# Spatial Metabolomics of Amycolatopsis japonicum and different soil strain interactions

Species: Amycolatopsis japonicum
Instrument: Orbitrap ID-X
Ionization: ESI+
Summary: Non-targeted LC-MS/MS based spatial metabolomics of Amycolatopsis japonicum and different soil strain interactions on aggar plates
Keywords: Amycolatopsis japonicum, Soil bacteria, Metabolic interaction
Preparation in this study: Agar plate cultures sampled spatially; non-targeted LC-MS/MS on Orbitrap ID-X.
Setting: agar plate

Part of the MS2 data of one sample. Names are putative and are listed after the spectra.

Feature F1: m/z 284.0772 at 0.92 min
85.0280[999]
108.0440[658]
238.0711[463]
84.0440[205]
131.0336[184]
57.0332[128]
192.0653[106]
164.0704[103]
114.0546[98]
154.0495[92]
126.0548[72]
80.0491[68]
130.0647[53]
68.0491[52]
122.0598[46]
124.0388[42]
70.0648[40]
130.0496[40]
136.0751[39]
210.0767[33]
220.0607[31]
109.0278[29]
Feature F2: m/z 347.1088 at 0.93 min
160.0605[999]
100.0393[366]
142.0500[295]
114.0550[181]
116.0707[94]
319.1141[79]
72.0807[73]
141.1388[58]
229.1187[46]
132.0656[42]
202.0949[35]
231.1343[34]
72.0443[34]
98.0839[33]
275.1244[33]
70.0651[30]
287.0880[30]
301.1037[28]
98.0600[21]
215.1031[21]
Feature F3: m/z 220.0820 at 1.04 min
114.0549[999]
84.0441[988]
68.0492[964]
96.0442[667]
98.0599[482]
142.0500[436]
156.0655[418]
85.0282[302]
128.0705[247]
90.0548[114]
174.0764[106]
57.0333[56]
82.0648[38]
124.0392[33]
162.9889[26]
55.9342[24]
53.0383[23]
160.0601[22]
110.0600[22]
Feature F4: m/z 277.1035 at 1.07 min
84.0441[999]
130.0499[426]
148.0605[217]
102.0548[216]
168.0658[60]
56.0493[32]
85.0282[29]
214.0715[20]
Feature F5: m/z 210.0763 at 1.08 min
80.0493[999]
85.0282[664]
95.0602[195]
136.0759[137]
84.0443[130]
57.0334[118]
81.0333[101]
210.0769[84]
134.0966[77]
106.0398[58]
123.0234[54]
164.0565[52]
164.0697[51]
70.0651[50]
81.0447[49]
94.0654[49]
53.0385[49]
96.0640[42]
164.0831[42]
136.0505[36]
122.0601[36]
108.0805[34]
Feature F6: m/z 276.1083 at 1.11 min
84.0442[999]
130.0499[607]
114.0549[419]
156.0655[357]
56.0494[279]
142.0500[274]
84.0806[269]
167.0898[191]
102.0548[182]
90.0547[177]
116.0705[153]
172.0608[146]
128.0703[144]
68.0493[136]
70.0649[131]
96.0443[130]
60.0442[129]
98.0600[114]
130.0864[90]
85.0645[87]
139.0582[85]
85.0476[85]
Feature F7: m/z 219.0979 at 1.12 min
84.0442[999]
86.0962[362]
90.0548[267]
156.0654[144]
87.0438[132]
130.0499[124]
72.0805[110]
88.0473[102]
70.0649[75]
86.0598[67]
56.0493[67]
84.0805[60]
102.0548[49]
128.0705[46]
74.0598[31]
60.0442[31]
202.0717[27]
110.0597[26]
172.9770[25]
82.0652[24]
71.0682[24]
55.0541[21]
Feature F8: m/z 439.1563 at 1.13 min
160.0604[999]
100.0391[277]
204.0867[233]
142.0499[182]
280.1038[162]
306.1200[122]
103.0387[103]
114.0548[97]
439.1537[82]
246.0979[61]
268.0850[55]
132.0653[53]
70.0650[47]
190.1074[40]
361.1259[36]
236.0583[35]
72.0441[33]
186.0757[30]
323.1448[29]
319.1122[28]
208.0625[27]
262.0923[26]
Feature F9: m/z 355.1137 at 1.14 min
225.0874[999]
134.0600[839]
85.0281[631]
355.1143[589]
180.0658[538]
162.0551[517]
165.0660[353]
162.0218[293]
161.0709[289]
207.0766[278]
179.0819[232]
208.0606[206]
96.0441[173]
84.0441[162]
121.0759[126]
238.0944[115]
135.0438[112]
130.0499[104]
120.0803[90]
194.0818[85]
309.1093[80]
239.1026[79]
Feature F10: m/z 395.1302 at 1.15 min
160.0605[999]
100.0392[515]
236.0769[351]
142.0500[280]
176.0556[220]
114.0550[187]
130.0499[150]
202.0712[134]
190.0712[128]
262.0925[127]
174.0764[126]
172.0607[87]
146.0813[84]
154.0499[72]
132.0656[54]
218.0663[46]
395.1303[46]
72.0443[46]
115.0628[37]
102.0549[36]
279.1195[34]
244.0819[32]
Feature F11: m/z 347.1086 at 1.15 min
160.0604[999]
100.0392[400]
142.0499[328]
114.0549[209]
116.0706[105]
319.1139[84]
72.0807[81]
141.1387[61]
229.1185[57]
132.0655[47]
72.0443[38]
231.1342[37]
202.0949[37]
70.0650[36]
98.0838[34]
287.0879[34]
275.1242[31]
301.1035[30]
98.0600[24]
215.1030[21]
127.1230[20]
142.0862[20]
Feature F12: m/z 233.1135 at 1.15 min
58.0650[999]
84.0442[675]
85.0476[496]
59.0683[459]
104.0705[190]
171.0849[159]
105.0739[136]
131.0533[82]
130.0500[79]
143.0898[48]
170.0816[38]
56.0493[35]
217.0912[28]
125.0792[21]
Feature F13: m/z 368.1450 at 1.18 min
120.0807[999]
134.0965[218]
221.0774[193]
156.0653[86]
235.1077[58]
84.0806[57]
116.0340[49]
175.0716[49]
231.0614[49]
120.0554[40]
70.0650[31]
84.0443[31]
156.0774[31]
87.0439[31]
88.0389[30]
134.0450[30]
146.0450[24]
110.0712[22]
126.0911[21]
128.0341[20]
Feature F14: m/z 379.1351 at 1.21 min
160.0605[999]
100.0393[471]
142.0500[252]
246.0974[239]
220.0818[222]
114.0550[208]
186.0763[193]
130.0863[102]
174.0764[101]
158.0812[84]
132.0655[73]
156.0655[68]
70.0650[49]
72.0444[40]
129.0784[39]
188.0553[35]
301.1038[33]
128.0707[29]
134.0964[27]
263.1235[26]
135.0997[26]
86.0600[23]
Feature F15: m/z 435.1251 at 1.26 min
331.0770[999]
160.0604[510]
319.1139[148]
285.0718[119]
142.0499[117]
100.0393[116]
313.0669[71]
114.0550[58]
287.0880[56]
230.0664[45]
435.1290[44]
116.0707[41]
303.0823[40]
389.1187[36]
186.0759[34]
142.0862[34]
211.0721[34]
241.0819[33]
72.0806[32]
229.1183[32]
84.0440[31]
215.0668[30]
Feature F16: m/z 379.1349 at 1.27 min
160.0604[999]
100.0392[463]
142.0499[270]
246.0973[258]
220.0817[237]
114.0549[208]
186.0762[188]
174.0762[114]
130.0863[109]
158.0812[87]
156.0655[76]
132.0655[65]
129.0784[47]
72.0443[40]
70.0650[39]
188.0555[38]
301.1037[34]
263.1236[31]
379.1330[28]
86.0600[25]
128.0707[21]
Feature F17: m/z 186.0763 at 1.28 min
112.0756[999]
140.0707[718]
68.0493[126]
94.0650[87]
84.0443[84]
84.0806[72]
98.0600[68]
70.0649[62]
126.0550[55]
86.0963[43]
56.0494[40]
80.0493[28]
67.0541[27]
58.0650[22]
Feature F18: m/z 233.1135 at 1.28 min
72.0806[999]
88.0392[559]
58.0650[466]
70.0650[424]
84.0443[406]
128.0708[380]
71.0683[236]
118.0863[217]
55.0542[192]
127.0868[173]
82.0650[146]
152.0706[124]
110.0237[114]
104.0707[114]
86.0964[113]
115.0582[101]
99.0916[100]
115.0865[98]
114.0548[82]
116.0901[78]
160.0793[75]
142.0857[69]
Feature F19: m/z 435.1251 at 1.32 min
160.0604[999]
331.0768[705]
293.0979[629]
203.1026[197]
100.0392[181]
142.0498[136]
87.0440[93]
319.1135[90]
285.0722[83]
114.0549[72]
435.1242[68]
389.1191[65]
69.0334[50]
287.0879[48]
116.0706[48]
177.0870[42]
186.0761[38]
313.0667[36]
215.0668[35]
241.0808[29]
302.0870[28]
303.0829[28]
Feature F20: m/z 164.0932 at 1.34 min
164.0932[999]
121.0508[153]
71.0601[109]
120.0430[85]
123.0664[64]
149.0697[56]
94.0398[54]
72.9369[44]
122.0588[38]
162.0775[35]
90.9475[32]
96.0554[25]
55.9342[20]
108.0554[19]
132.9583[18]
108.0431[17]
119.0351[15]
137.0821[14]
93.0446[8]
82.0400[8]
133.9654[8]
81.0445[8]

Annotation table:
F1 (284.0772): Composition C12H14NO7+; not identified further.
Peak assignments: 238.0711 C11H12NO5+ (CH2O2 lost) | 192.0653 C10H10NO3+ (C2H4O4 lost) | 164.0704 C9H10NO2+ | 154.0495 C7H8NO3+ | 131.0336 C5H7O4+ | 130.0647 C9H8N+ | 130.0496 C5H8NO3+ | 126.0548 C6H8NO2+ | 124.0388 C6H6NO2+ | 122.0598 C7H8NO+ | 114.0546 C5H8NO2+ | 108.0440 C6H6NO+ | 85.0280 C4H5O2+ | 84.0440 C4H6NO+ | 80.0491 C5H6N+ | 70.0648 C4H8N+ | 68.0491 C4H6N+ | 57.0332 C3H5O+
F2 (347.1088): Ion formula probably C13H19N2O9+.
Peak assignments: 319.1141 C12H19N2O8+ (CO lost) | 229.1187 C10H17N2O4+ | 160.0605 C6H10NO4+ | 142.0500 C6H8NO3+ | 132.0656 C5H10NO3+ | 116.0707 C5H10NO2+ | 114.0550 C5H8NO2+ | 100.0393 C4H6NO2+ | 72.0807 C4H10N+
F3 (220.0820): C8H14NO6+; most likely C8H13NO6 as [M+H]+. No structure assigned. Likely class: Carboxylic acids and derivatives.
Peak assignments: 174.0764 C7H12NO4+ (CH2O2 lost) | 156.0655 C7H10NO3+ (CH2O2 + H2O lost) | 142.0500 C6H8NO3+ (C2H6O3 lost) | 128.0705 C6H10NO2+ (C2H4O4 lost) | 114.0549 C5H8NO2+ | 98.0599 C5H8NO+ | 96.0442 C5H6NO+ | 90.0548 C3H8NO2+ | 85.0282 C4H5O2+ | 84.0441 C4H6NO+ | 68.0492 C4H6N+ | 57.0333 C3H5O+
Structure candidates for C8H13NO6 [M+H]+, most likely first: 2-[(2-methoxyacetyl)amino]pentanedioic acid, COCC(=O)NC(CCC(=O)O)C(=O)O (37%) | none of these (63%)
F4 (277.1035): Neutral formula C10H16N2O7 ([M+H]+); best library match .gamma.-Glutamyl-L-glutamic Acid, SMILES NC(CCC(=O)NC(CCC(=O)O)C(=O)O)C(=O)O.
Peak assignments: 214.0715 C9H12NO5+ (CH5NO2 lost) | 168.0658 C8H10NO3+ | 148.0605 C5H10NO4+ | 130.0499 C5H8NO3+ | 102.0548 C4H8NO2+ | 85.0282 C4H5O2+ | 84.0441 C4H6NO+ | 56.0493 C3H6N+
F5 (210.0763): Composition C10H12NO4+; not identified further. Estimated probability 0.98.
Peak assignments: 210.0769 C10H12NO4+ (precursor) | 164.0697 C9H10NO2+ (CH2O2 lost) | 136.0759 C8H10NO+ (C2H2O3 lost) | 94.0654 C6H8N+ | 85.0282 C4H5O2+ | 84.0443 C4H6NO+ | 81.0333 C5H5O+ | 80.0493 C5H6N+ | 70.0651 C4H8N+ | 57.0334 C3H5O+ | 53.0385 C4H5+
F6 (276.1083): Composition C11H18NO7+; not identified further. Likely class: Carboxylic acids and derivatives.
Peak assignments: 172.0608 C7H10NO4+ | 156.0655 C7H10NO3+ | 142.0500 C6H8NO3+ | 130.0864 C6H12NO2+ | 130.0499 C5H8NO3+ | 128.0703 C6H10NO2+ | 116.0705 C5H10NO2+ | 114.0549 C5H8NO2+ | 102.0548 C4H8NO2+ | 98.0600 C5H8NO+ | 96.0443 C5H6NO+ | 90.0547 C3H8NO2+ | 85.0645 C5H9O+ | 84.0806 C5H10N+ | 84.0442 C4H6NO+ | 70.0649 C4H8N+ | 68.0493 C4H6N+ | 60.0442 C2H6NO+ | 56.0494 C3H6N+
F7 (219.0979): C8H15N2O5+; most likely C8H14N2O5 as [M+H]+. No structure assigned. Likely class: Carboxylic acids and derivatives.
Peak assignments: 156.0654 C7H10NO3+ (CH5NO2 lost) | 130.0499 C5H8NO3+ (C3H7NO2 lost) | 128.0705 C6H10NO2+ (C2H5NO3 lost) | 102.0548 C4H8NO2+ | 90.0548 C3H8NO2+ | 87.0438 C4H7O2+ | 86.0962 C5H12N+ | 86.0598 C4H8NO+ | 84.0805 C5H10N+ | 84.0442 C4H6NO+ | 72.0805 C4H10N+ | 70.0649 C4H8N+ | 56.0493 C3H6N+
Structure candidates for C8H14N2O5 [M+H]+, most likely first: CC(NC(=O)CCC(N)C(=O)O)C(=O)O (19%) | none of these (81%)
F8 (439.1563): C16H27N2O12+; most likely C16H26N2O12 as [M+H]+. No structure assigned. Likely class: Carboxylic acids and derivatives.
Peak assignments: 439.1537 C16H27N2O12+ (precursor) | 306.1200 C15H18N2O5+• | 246.0979 C10H16NO6+ | 204.0867 C8H14NO5+ | 190.1074 C8H16NO4+ | 160.0604 C6H10NO4+ | 142.0499 C6H8NO3+ | 132.0653 C5H10NO3+ | 114.0548 C5H8NO2+ | 103.0387 C4H7O3+ | 100.0391 C4H6NO2+ | 70.0650 C4H8N+
F9 (355.1137): Ion formula probably C15H19N2O8+. Estimated probability 0.67.
Peak assignments: 355.1143 C15H19N2O8+ (precursor) | 239.1026 C11H15N2O4+ | 238.0944 C11H14N2O4+• | 225.0874 C10H13N2O4+ | 208.0606 C10H10NO4+ | 207.0766 C10H11N2O3+ | 194.0818 C10H12NO3+ | 180.0658 C9H10NO3+ | 179.0819 C9H11N2O2+ | 165.0660 C8H9N2O2+ | 162.0551 C9H8NO2+ | 161.0709 C9H9N2O+ | 135.0438 C8H7O2+ | 134.0600 C8H8NO+ | 130.0499 C5H8NO3+ | 121.0759 C7H9N2+ | 120.0803 C8H10N+ | 96.0441 C5H6NO+ | 85.0281 C4H5O2+ | 84.0441 C4H6NO+
F10 (395.1302): C14H23N2O11+; most likely C14H22N2O11 as [M+H]+. No structure assigned. Likely class: Carboxylic acids and derivatives. Estimated probability 0.95.
Peak assignments: 395.1303 C14H23N2O11+ (precursor) | 262.0925 C10H16NO7+ | 236.0769 C8H14NO7+ | 218.0663 C8H12NO6+ | 202.0712 C8H12NO5+ | 190.0712 C7H12NO5+ | 176.0556 C6H10NO5+ | 174.0764 C7H12NO4+ | 172.0607 C7H10NO4+ | 160.0605 C6H10NO4+ | 154.0499 C7H8NO3+ | 146.0813 C6H12NO3+ | 142.0500 C6H8NO3+ | 132.0656 C5H10NO3+ | 130.0499 C5H8NO3+ | 114.0550 C5H8NO2+ | 100.0392 C4H6NO2+ | 72.0443 C3H6NO+
F11 (347.1086): Ion formula probably C13H19N2O9+. Estimated probability 0.56.
Peak assignments: 319.1139 C12H19N2O8+ (CO lost) | 229.1185 C10H17N2O4+ | 160.0604 C6H10NO4+ | 142.0499 C6H8NO3+ | 132.0655 C5H10NO3+ | 116.0706 C5H10NO2+ | 114.0549 C5H8NO2+ | 100.0392 C4H6NO2+ | 72.0807 C4H10N+
F12 (233.1135): Composition C9H17N2O5+; not identified further. Likely class: Carboxylic acids and derivatives. Possibly formed in the source. Estimated probability 1.00.
Peak assignments: 130.0500 C5H8NO3+ | 104.0705 C4H10NO2+ | 84.0442 C4H6NO+ | 58.0650 C3H8N+
F13 (368.1450): C16H22N3O7+; most likely C16H21N3O7 as [M+H]+. No structure assigned.
Peak assignments: 235.1077 C12H15N2O3+ | 231.0614 C8H11N2O6+ | 221.0774 C7H13N2O6+ | 175.0716 C6H11N2O4+ | 156.0653 C7H10NO3+ | 134.0965 C9H12N+ | 120.0807 C8H10N+ | 120.0554 C6H6N3+ | 116.0340 C4H6NO3+ | 84.0806 C5H10N+
Structure candidates for C16H21N3O7 [M+H]+, most likely first: Phe-Ser-Asp, NC(Cc1ccccc1)C(=O)NC(CO)C(=O)NC(CC(=O)O)C(=O)O (6%) | NC(Cc1ccccc1)C(=O)NC(CNC(CC(=O)O)C(=O)O)C(=O)O (in silico) (5%) | none of these (89%)
F14 (379.1351): C14H23N2O10+; most likely C14H22N2O10 as [M+H]+. No structure assigned. Likely class: Carboxylic acids and derivatives.
Peak assignments: 246.0974 C10H16NO6+ | 220.0818 C8H14NO6+ | 186.0763 C8H12NO4+ | 174.0764 C7H12NO4+ | 160.0605 C6H10NO4+ | 158.0812 C7H12NO3+ | 156.0655 C7H10NO3+ | 142.0500 C6H8NO3+ | 132.0655 C5H10NO3+ | 130.0863 C6H12NO2+ | 114.0550 C5H8NO2+ | 100.0393 C4H6NO2+ | 70.0650 C4H8N+
F15 (435.1251): C16H23N2O12+; most likely C16H22N2O12 as [M+H]+. No structure assigned. Likely class: Carboxylic acids and derivatives. Estimated probability 0.77.
Peak assignments: 435.1290 C16H23N2O12+ (precursor) | 331.0770 C12H15N2O9+ | 319.1139 C12H19N2O8+ | 313.0669 C12H13N2O8+ | 303.0823 C11H15N2O8+ | 287.0880 C11H15N2O7+ | 285.0718 C11H13N2O7+ | 230.0664 C9H12NO6+ | 160.0604 C6H10NO4+ | 142.0499 C6H8NO3+ | 116.0707 C5H10NO2+ | 114.0550 C5H8NO2+ | 100.0393 C4H6NO2+
F16 (379.1349): C14H23N2O10+; most likely C14H22N2O10 as [M+H]+. No structure assigned. Likely class: Carboxylic acids and derivatives. Estimated probability 0.98.
Peak assignments: 379.1330 C14H23N2O10+ (precursor) | 246.0973 C10H16NO6+ | 220.0817 C8H14NO6+ | 186.0762 C8H12NO4+ | 174.0762 C7H12NO4+ | 160.0604 C6H10NO4+ | 158.0812 C7H12NO3+ | 156.0655 C7H10NO3+ | 142.0499 C6H8NO3+ | 132.0655 C5H10NO3+ | 130.0863 C6H12NO2+ | 114.0549 C5H8NO2+ | 100.0392 C4H6NO2+ | 72.0443 C3H6NO+
F17 (186.0763): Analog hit: 2,6-Piperidinedicarboxylic acid | O=C(O)C1CCCC(C(=O)O)N1 | [M+H]+ | delta +12.0000 | +C. So [M+H]+ of C8H11NO4. The link is tentative. May be an in-source fragment of F14.
Peak assignments: 140.0707 C7H10NO2+ (CH2O2 lost) | 126.0550 C6H8NO2+ (C2H4O2 lost) | 112.0756 C6H10NO+ (C2H2O3 lost) | 94.0650 C6H8N+ (C2H4O4 lost) | 80.0493 C5H6N+ | 70.0649 C4H8N+ | 68.0493 C4H6N+ | 67.0541 C5H7+
F18 (233.1135): Composition C9H17N2O5+; not identified further. Possibly formed in the source.
Peak assignments: 152.0706 C8H10NO2+ (CH7NO3 lost) | 142.0857 C7H12NO2+ (C2H5NO3 lost) | 128.0708 C6H10NO2+ | 127.0868 C6H11N2O+ | 118.0863 C5H12NO2+ | 115.0865 C5H11N2O+ | 114.0548 C5H8NO2+ | 110.0237 C5H4NO2+ | 104.0707 C4H10NO2+ | 99.0916 C5H11N2+ | 88.0392 C3H6NO2+ | 86.0964 C5H12N+ | 84.0443 C4H6NO+ | 82.0650 C5H8N+ | 72.0806 C4H10N+ | 70.0650 C4H8N+ | 58.0650 C3H8N+ | 55.0542 C4H7+
F19 (435.1251): C16H23N2O12+; most likely C16H22N2O12 as [M+H]+. No structure assigned. Likely class: Carboxylic acids and derivatives. Estimated probability 0.76.
Peak assignments: 435.1242 C16H23N2O12+ (precursor) | 389.1191 C15H21N2O10+ (CH2O2 lost) | 331.0768 C12H15N2O9+ | 319.1135 C12H19N2O8+ | 293.0979 C10H17N2O8+ | 287.0879 C11H15N2O7+ | 285.0722 C11H13N2O7+ | 203.1026 C8H15N2O4+ | 177.0870 C6H13N2O4+ | 160.0604 C6H10NO4+ | 142.0498 C6H8NO3+ | 116.0706 C5H10NO2+ | 114.0549 C5H8NO2+ | 100.0392 C4H6NO2+ | 87.0440 C4H7O2+ | 69.0334 C4H5O+
F20 (164.0932): [M+H]+ of C7H9N5. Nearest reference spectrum 6-dimethylaminopurine, CN(C)c1ncnc2nc[nH]c12; the fit is partial, so an isomer is as likely.
Peak assignments: 164.0932 C7H10N5+ (precursor) | 149.0697 C6H7N5+• | 137.0821 C6H9N4+ (HCN lost) | 123.0664 C5H7N4+ (C2H3N lost) | 122.0588 C5H6N4+• | 121.0508 C5H5N4+ (C2H5N lost) | 120.0430 C5H4N4+• | 119.0351 C5H3N4+ (C2H7N lost) | 108.0554 C5H6N3+ (C2H4N2 lost) | 108.0431 C4H4N4+• | 96.0554 C4H6N3+ (C3H4N2 lost) | 94.0398 C4H4N3+ (C3H6N2 lost) | 93.0446 C5H5N2+ (C2H5N3 lost) | 82.0400 C3H4N3+ (C4H6N2 lost) | 81.0445 C4H5N2+ (C3H5N3 lost) | 71.0601 C3H7N2+ (C4H3N3 lost)
